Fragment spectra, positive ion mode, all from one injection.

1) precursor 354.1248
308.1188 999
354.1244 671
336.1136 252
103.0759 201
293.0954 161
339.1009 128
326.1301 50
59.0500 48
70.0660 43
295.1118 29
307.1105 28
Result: Best ion formula, uncertain: C22H16N3O2+. Retention time: 656 s.
Fragment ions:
m/z 354.1244 C22H16N3O2+ precursor
m/z 339.1009 C21H13N3O2+•
m/z 336.1136 C22H14N3O+ (loss of H2O)
m/z 326.1301 C21H16N3O+ (loss of CO)
m/z 308.1188 C21H14N3+ (loss of CH2O2)
m/z 293.0954 C20H11N3+•

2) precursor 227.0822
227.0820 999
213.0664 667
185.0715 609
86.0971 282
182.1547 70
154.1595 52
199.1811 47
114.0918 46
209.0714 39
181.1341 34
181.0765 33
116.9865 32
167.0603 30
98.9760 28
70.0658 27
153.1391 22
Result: Likely formula C13H10N2O2 ([M+H]+, ion C13H11N2O2+). Retention time: 657 s.
Fragment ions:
m/z 227.0820 C13H11N2O2+ precursor
m/z 213.0664 C12H9N2O2+ (loss of CH2)
m/z 209.0714 C13H9N2O+ (loss of H2O)
m/z 185.0715 C11H9N2O+ (loss of C2H2O)
m/z 181.0765 C12H9N2+ (loss of CH2O2)
m/z 167.0603 C11H7N2+ (loss of C2H4O2)
Structure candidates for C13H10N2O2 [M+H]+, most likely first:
methyl 9H-pyrido[3,4-b]indole-3-carboxylate, COC(=O)c1cc2c(cn1)[nH]c1ccccc12 0.30
COC(=O)c1nccc2c1[nH]c1ccccc12 0.22
none of these 0.48

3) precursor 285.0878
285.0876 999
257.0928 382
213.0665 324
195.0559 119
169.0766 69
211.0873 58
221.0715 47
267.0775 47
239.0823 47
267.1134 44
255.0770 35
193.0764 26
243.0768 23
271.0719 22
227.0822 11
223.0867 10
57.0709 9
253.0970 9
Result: Likely formula C15H12N2O4 ([M+H]+, ion C15H13N2O4+). Retention time: 658 s.
Fragment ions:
m/z 285.0876 C15H13N2O4+ precursor
m/z 271.0719 C14H11N2O4+ (loss of CH2)
m/z 267.0775 C15H11N2O3+ (loss of H2O)
m/z 257.0928 C14H13N2O3+ (loss of CO)
m/z 255.0770 C14H11N2O3+ (loss of CH2O)
m/z 243.0768 C13H11N2O3+ (loss of C2H2O)
m/z 239.0823 C14H11N2O2+ (loss of CH2O2)
m/z 221.0715 C14H9N2O+ (loss of CH2O2 + H2O)
m/z 213.0665 C12H9N2O2+ (loss of C3H4O2)
m/z 211.0873 C13H11N2O+ (loss of C2H2O3)
m/z 195.0559 C12H7N2O+ (loss of C3H6O3)
m/z 193.0764 C13H9N2+ (loss of C2H4O4)
m/z 169.0766 C11H9N2+
Structure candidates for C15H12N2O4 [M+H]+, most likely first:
O=C(O)c1cc2c([nH]c3ccccc32)c(C(=O)CCO)n1 (in silico) 0.12
CC(O)C(=O)c1nc(C(=O)O)cc2c1[nH]c1ccccc12 (in silico) 0.03
O=C(CC(O)C(=O)O)c1nccc2c1[nH]c1ccccc12 (in silico) 0.03
none of these 0.82

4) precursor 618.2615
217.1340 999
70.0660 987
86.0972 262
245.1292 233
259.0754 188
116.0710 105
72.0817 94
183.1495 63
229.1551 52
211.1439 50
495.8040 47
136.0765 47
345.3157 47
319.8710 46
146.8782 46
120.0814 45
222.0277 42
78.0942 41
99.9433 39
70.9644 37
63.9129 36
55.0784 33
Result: Likely formula C29H39N5O8S ([M+H]+, ion C29H40N5O8S+). Retention time: 667 s.
Fragment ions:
m/z 245.1292 C14H17N2O2+
m/z 229.1551 C11H21N2O3+
m/z 217.1340 C13H17N2O+
m/z 183.1495 C10H19N2O+
m/z 136.0765 C8H10NO+
m/z 120.0814 C8H10N+
m/z 116.0710 C5H10NO2+
m/z 86.0972 C5H12N+
m/z 72.0817 C4H10N+
m/z 70.0660 C4H8N+
Structure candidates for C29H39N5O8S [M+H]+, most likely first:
CS(=O)CCC(NC(=O)C1CCC(=O)N1)C(=O)N1CCCC1C(=O)NC(Cc1ccccc1)C(=O)N1CCCC1C(=O)O (in silico) 0.15
none of these 0.85

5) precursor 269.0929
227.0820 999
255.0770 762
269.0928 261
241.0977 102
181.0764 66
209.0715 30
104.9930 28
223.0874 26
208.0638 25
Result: Likely formula C15H12N2O3 ([M+H]+, ion C15H13N2O3+). Class: Harmala alkaloids. Retention time: 669 s.
Fragment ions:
m/z 269.0928 C15H13N2O3+ precursor
m/z 255.0770 C14H11N2O3+ (loss of CH2)
m/z 241.0977 C14H13N2O2+ (loss of CO)
m/z 227.0820 C13H11N2O2+ (loss of C2H2O)
m/z 181.0764 C12H9N2+ (loss of C3H4O3)
Structure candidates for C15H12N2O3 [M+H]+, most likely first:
COC(=O)c1cc2c([nH]c3ccccc32)c(C(C)=O)n1 0.25
COC(=O)c1cc2c([nH]c3ccccc32)c(C=CO)n1 (in silico) 0.05
COC(=O)c1nc(C=O)c2[nH]c3ccccc3c2c1C 0.05
none of these 0.65

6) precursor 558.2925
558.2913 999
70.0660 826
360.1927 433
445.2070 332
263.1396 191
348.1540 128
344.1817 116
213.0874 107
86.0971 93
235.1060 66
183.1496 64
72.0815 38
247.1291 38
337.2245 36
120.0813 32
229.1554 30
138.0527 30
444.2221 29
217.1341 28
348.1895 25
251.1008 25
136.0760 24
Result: Likely formula C26H41N5O7 ([M+Na]+, ion C26H41N5NaO7+). Retention time: 673 s.
Fragment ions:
m/z 558.2913 C26H41N5NaO7+ precursor
m/z 445.2070 C20H30N4NaO6+
m/z 360.1927 C19H26N3O4+
m/z 348.1540 C15H23N3NaO5+
m/z 337.2245 C17H29N4O3+
m/z 263.1396 C14H19N2O3+
m/z 247.1291 C10H19N2O5+
m/z 235.1060 C10H16N2NaO3+
m/z 213.0874 C9H13N2O4+
m/z 183.1496 C10H19N2O+
m/z 86.0971 C5H12N+
m/z 72.0815 C4H10N+
m/z 70.0660 C4H8N+

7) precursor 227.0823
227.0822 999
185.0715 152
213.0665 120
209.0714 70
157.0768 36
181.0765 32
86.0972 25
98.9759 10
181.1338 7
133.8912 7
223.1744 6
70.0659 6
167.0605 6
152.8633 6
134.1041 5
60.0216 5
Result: The ion is C13H11N2O2+. Retention time: 678 s.
Fragment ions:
m/z 227.0822 C13H11N2O2+ precursor
m/z 213.0665 C12H9N2O2+ (loss of CH2)
m/z 209.0714 C13H9N2O+ (loss of H2O)
m/z 185.0715 C11H9N2O+ (loss of C2H2O)
m/z 181.0765 C12H9N2+ (loss of CH2O2)
m/z 157.0768 C10H9N2+ (loss of C3H2O2)

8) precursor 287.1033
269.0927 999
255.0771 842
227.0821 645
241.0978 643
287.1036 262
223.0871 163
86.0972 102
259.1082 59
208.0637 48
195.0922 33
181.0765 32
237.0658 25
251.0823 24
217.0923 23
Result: Likely formula C15H14N2O4 ([M+H]+, ion C15H15N2O4+). Retention time: 679 s.
Fragment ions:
m/z 287.1036 C15H15N2O4+ precursor
m/z 269.0927 C15H13N2O3+ (loss of H2O)
m/z 259.1082 C14H15N2O3+ (loss of CO)
m/z 255.0771 C14H11N2O3+ (loss of CH4O)
m/z 241.0978 C14H13N2O2+ (loss of CH2O2)
m/z 227.0821 C13H11N2O2+ (loss of C2H4O2)
m/z 223.0871 C14H11N2O+ (loss of CH2O2 + H2O)
Structure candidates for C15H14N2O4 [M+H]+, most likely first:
COC(O)=c1cc2c(c(C(O)CO)n1)=Nc1ccccc1-2 0.11
none of these 0.89

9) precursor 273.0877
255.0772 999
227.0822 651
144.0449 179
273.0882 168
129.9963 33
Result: Likely formula C14H12N2O4 ([M+H]+, ion C14H13N2O4+). Retention time: 688 s.
Fragment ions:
m/z 273.0882 C14H13N2O4+ precursor
m/z 255.0772 C14H11N2O3+ (loss of H2O)
m/z 227.0822 C13H11N2O2+ (loss of CH2O2)
m/z 144.0449 C9H6NO+

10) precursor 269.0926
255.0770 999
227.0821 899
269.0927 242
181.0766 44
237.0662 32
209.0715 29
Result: Likely formula C15H12N2O3 ([M+H]+, ion C15H13N2O3+). Retention time: 690 s.
Fragment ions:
m/z 269.0927 C15H13N2O3+ precursor
m/z 255.0770 C14H11N2O3+ (loss of CH2)
m/z 227.0821 C13H11N2O2+ (loss of C2H2O)
m/z 181.0766 C12H9N2+ (loss of C3H4O3)
Structure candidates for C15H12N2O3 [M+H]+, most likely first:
COC(=O)c1cc2c([nH]c3ccccc32)c(C(C)=O)n1 0.25
COC(=O)c1cc2c([nH]c3ccccc32)c(C=CO)n1 (in silico) 0.05
COC(=O)c1nc(C=O)c2[nH]c3ccccc3c2c1C 0.05
none of these 0.65

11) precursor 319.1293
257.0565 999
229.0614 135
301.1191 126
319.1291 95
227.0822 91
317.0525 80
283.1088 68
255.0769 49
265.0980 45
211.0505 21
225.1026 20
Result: Formula C16H18N2O5 ([M+H]+), rings plus double bonds: 9. No structure assigned. Retention time: 697 s.
Fragment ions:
m/z 319.1291 C16H19N2O5+ precursor
m/z 301.1191 C16H17N2O4+ (loss of H2O)
m/z 283.1088 C16H15N2O3+ (loss of 2 H2O)
m/z 265.0980 C16H13N2O2+ (loss of 3 H2O)
m/z 257.0565 C13H9N2O4+ (loss of C3H10O)
m/z 255.0769 C14H11N2O3+ (loss of C2H8O2)
m/z 229.0614 C12H9N2O3+ (loss of C4H10O2)
m/z 227.0822 C13H11N2O2+ (loss of C3H8O3)

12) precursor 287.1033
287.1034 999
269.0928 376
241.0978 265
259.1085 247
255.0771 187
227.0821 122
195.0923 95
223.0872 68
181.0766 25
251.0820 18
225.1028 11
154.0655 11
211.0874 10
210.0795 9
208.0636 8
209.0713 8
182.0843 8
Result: The ion is C15H15N2O4+. Retention time: 700 s.
Fragment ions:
m/z 287.1034 C15H15N2O4+ precursor
m/z 269.0928 C15H13N2O3+ (loss of H2O)
m/z 259.1085 C14H15N2O3+ (loss of CO)
m/z 255.0771 C14H11N2O3+ (loss of CH4O)
m/z 251.0820 C15H11N2O2+ (loss of 2 H2O)
m/z 241.0978 C14H13N2O2+ (loss of CH2O2)
m/z 227.0821 C13H11N2O2+ (loss of C2H4O2)
m/z 223.0872 C14H11N2O+ (loss of CH2O2 + H2O)
m/z 195.0923 C13H11N2+ (loss of C2H4O4)
m/z 181.0766 C12H9N2+

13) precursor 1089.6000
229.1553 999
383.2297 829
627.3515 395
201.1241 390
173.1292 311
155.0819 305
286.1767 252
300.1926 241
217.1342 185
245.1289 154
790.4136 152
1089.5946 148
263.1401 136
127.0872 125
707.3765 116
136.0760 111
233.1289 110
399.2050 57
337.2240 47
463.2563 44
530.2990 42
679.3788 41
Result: Likely formula C55H80N10O13 ([M+H]+, ion C55H81N10O13+). Retention time: 702 s.
Fragment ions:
m/z 1089.5946 C55H81N10O13+ precursor
m/z 300.1926 C14H26N3O4+
m/z 286.1767 C13H24N3O4+
m/z 263.1401 C14H19N2O3+
m/z 245.1289 C14H17N2O2+
m/z 233.1289 C13H17N2O2+
m/z 229.1553 C11H21N2O3+
m/z 217.1342 C13H17N2O+
m/z 201.1241 C9H17N2O3+
m/z 173.1292 C8H17N2O2+
m/z 155.0819 C7H11N2O2+
m/z 136.0760 C8H10NO+
m/z 127.0872 C6H11N2O+

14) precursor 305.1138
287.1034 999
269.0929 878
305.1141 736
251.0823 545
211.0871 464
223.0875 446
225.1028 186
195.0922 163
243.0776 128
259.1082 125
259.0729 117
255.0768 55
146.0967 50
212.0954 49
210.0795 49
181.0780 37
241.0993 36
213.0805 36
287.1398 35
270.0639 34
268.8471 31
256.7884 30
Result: Likely formula C15H16N2O5 ([M+H]+, ion C15H17N2O5+). Retention time: 704 s.
Fragment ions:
m/z 305.1141 C15H17N2O5+ precursor
m/z 287.1034 C15H15N2O4+ (loss of H2O)
m/z 269.0929 C15H13N2O3+ (loss of 2 H2O)
m/z 259.1082 C14H15N2O3+ (loss of CH2O2)
m/z 259.0729 C13H11N2O4+ (loss of C2H6O)
m/z 255.0768 C14H11N2O3+ (loss of CH6O2)
m/z 251.0823 C15H11N2O2+ (loss of 3 H2O)
m/z 243.0776 C13H11N2O3+ (loss of C2H6O2)
m/z 225.1028 C14H13N2O+ (loss of CH4O4)
m/z 223.0875 C14H11N2O+ (loss of CH6O4)
m/z 211.0871 C13H11N2O+ (loss of C2H6O4)
m/z 195.0922 C13H11N2+
m/z 146.0967 C10H12N+

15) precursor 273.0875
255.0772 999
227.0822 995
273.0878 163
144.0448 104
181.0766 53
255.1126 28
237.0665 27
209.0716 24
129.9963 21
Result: Likely formula C14H12N2O4 ([M+H]+, ion C14H13N2O4+). Retention time: 708 s.
Fragment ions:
m/z 273.0878 C14H13N2O4+ precursor
m/z 255.0772 C14H11N2O3+ (loss of H2O)
m/z 227.0822 C13H11N2O2+ (loss of CH2O2)
m/z 181.0766 C12H9N2+ (loss of C2H4O4)
m/z 144.0448 C9H6NO+

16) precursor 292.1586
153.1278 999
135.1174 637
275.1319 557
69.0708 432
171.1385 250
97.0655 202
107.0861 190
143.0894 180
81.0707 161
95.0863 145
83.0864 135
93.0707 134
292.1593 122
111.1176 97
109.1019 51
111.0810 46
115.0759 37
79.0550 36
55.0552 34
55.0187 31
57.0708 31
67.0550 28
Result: The ion is C13H26NO4S+. Retention time: 734 s.
Fragment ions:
m/z 292.1593 C13H26NO4S+ precursor
m/z 275.1319 C13H23O4S+ (loss of NH3)
m/z 171.1385 C10H19O2+
m/z 153.1278 C10H17O+
m/z 143.0894 C8H15S+
m/z 135.1174 C10H15+
m/z 111.1176 C8H15+
m/z 111.0810 C7H11O+
m/z 109.1019 C8H13+
m/z 107.0861 C8H11+
m/z 97.0655 C6H9O+
m/z 95.0863 C7H11+
m/z 93.0707 C7H9+
m/z 83.0864 C6H11+
m/z 81.0707 C6H9+
m/z 69.0708 C5H9+

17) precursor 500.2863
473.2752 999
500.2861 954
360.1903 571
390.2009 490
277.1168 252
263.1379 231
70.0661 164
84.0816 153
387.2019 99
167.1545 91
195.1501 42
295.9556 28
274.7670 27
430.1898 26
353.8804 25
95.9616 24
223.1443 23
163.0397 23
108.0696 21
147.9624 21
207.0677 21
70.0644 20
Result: Formula C24H36F3N5O3 ([M+H]+), rings plus double bonds: 8. No structure assigned. Retention time: 738 s.
Fragment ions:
m/z 500.2861 C24H37F3N5O3+ precursor
m/z 473.2752 C23H36F3N4O3+ (loss of HCN)
m/z 387.2019 C18H26F3N4O2+
m/z 360.1903 C17H25F3N3O2+
m/z 277.1168 C12H16F3N2O2+
m/z 263.1379 C12H18F3N2O+
m/z 167.1545 C10H19N2+
m/z 84.0816 C5H10N+
m/z 70.0661 C4H8N+

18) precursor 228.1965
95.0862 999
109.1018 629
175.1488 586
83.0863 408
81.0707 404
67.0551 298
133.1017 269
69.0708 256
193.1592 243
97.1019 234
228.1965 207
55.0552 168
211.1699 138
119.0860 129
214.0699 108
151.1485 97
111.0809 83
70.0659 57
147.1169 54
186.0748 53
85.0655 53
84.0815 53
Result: The ion is C13H26NO2+. Retention time: 750 s.
Fragment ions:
m/z 228.1965 C13H26NO2+ precursor
m/z 211.1699 C13H23O2+ (loss of NH3)
m/z 193.1592 C13H21O+ (loss of H2O + NH3)
m/z 175.1488 C13H19+ (loss of 2 H2O + NH3)
m/z 151.1485 C11H19+ (loss of C2H7NO2)
m/z 147.1169 C11H15+ (loss of C2H11NO2)
m/z 133.1017 C10H13+ (loss of C3H13NO2)
m/z 119.0860 C9H11+
m/z 111.0809 C7H11O+
m/z 109.1018 C8H13+
m/z 97.1019 C7H13+
m/z 95.0862 C7H11+
m/z 85.0655 C5H9O+
m/z 84.0815 C5H10N+
m/z 83.0863 C6H11+
m/z 81.0707 C6H9+
m/z 70.0659 C4H8N+
m/z 69.0708 C5H9+
m/z 67.0551 C5H7+
m/z 55.0552 C4H7+

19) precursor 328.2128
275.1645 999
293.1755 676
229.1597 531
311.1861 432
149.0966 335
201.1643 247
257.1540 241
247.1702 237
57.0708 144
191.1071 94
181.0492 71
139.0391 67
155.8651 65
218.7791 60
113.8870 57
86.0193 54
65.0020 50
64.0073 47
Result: The ion is C17H30NO5+. Retention time: 752 s.
Fragment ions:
m/z 311.1861 C17H27O5+ (loss of NH3)
m/z 293.1755 C17H25O4+ (loss of H2O + NH3)
m/z 275.1645 C17H23O3+ (loss of 2 H2O + NH3)
m/z 257.1540 C17H21O2+ (loss of H9NO3)
m/z 247.1702 C16H23O2+ (loss of CH7NO3)
m/z 229.1597 C16H21O+ (loss of CH9NO4)
m/z 201.1643 C15H21+
m/z 149.0966 C10H13O+
m/z 139.0391 C7H7O3+
m/z 65.0020 C4HO+
m/z 57.0708 C4H9+

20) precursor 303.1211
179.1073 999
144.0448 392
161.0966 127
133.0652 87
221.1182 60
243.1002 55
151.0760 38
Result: Likely formula C15H20O5 ([M+Na]+, ion C15H20NaO5+). Retention time: 753 s.
Fragment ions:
m/z 243.1002 C13H16NaO3+ (loss of C2H4O2)
m/z 221.1182 C13H17O3+ (loss of C2H3NaO2)
m/z 179.1073 C11H15O2+
m/z 161.0966 C11H13O+
m/z 133.0652 C9H9O+
Structure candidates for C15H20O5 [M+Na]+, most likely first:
CCOc1ccc(C(OC(C)=O)C(C)OC(C)=O)cc1 (in silico) 0.11
(5-acetyloxy-2-methoxy-3,4,6-trimethylphenyl)methyl acetate, COc1c(C)c(C)c(OC(C)=O)c(C)c1COC(C)=O 0.08
2-(2-acetyloxy-4-ethyl-5-methoxyphenyl)ethyl acetate, CCc1cc(OC(C)=O)c(CCOC(C)=O)cc1OC 0.04
(4-acetyl-2,6-diethoxyphenyl)methyl acetate, CCOc1cc(C(C)=O)cc(OCC)c1COC(C)=O 0.03
none of these 0.74

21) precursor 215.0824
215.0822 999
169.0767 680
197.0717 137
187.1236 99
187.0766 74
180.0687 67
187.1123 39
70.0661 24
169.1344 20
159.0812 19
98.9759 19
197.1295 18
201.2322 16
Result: The ion is C12H11N2O2+. Retention time: 756 s.
Fragment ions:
m/z 215.0822 C12H11N2O2+ precursor
m/z 197.0717 C12H9N2O+ (loss of H2O)
m/z 169.0767 C11H9N2+ (loss of CH2O2)

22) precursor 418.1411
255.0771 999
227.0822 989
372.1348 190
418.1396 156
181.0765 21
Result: Likely formula C23H19N3O5 ([M+H]+, ion C23H20N3O5+). Class: Carboxylic acids and derivatives. Retention time: 776 s.
Fragment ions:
m/z 418.1396 C23H20N3O5+ precursor
m/z 372.1348 C22H18N3O3+ (loss of CH2O2)
m/z 255.0771 C14H11N2O3+
m/z 227.0822 C13H11N2O2+
Structure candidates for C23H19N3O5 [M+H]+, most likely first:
CC(=O)c1nc(C(=O)NC(Cc2ccc(O)cc2)C(=O)O)cc2c1[nH]c1ccccc12 (in silico) 0.20
none of these 0.80

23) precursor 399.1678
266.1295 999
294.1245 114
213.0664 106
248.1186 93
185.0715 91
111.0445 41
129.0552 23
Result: Likely formula C20H22N4O5 ([M+H]+, ion C20H23N4O5+). Retention time: 783 s.
Fragment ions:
m/z 294.1245 C17H16N3O2+
m/z 266.1295 C16H16N3O+
m/z 248.1186 C16H14N3+
m/z 213.0664 C12H9N2O2+
m/z 185.0715 C11H9N2O+
m/z 111.0445 C6H7O2+
Structure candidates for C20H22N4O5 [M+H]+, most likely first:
CC(C)C(NC(=O)c1cc2c(cn1)[nH]c1ccccc12)C(=O)NC(CO)C(=O)O (in silico) 0.21
none of these 0.79

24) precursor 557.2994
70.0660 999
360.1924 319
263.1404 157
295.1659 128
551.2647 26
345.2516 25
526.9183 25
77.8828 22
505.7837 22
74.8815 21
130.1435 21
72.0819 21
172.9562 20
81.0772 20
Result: Likely formula C29H40N4O7 ([M+H]+, ion C29H41N4O7+). Retention time: 788 s.
Fragment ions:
m/z 360.1924 C19H26N3O4+
m/z 295.1659 C15H23N2O4+
m/z 263.1404 C14H19N2O3+
m/z 70.0660 C4H8N+

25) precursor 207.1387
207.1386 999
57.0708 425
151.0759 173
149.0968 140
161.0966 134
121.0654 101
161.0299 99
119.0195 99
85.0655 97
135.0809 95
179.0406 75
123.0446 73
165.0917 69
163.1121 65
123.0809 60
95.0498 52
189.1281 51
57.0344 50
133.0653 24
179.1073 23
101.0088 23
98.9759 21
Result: Likely formula C13H18O2 ([M+H]+, ion C13H19O2+). Retention time: 791 s.
Fragment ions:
m/z 207.1386 C13H19O2+ precursor
m/z 189.1281 C13H17O+ (loss of H2O)
m/z 179.1073 C11H15O2+ (loss of C2H4)
m/z 165.0917 C10H13O2+ (loss of C3H6)
m/z 163.1121 C11H15O+ (loss of C2H4O)
m/z 161.0966 C11H13O+ (loss of C2H6O)
m/z 151.0759 C9H11O2+ (loss of C4H8)
m/z 149.0968 C10H13O+ (loss of C3H6O)
m/z 135.0809 C9H11O+ (loss of C4H8O)
m/z 133.0653 C9H9O+ (loss of C4H10O)
m/z 123.0809 C8H11O+ (loss of C5H8O)
m/z 123.0446 C7H7O2+ (loss of C6H12)
m/z 121.0654 C8H9O+ (loss of C5H10O)
m/z 95.0498 C6H7O+
m/z 85.0655 C5H9O+
m/z 57.0708 C4H9+
m/z 57.0344 C3H5O+

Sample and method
Sample origin: Pseudomonas fluorescens
Mass spectrometer: Q Exactive
Preparation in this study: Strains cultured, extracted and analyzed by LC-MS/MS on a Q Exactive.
This injection: strain: PgKB31
Study: Tiny Earth JGI strains Batch 1
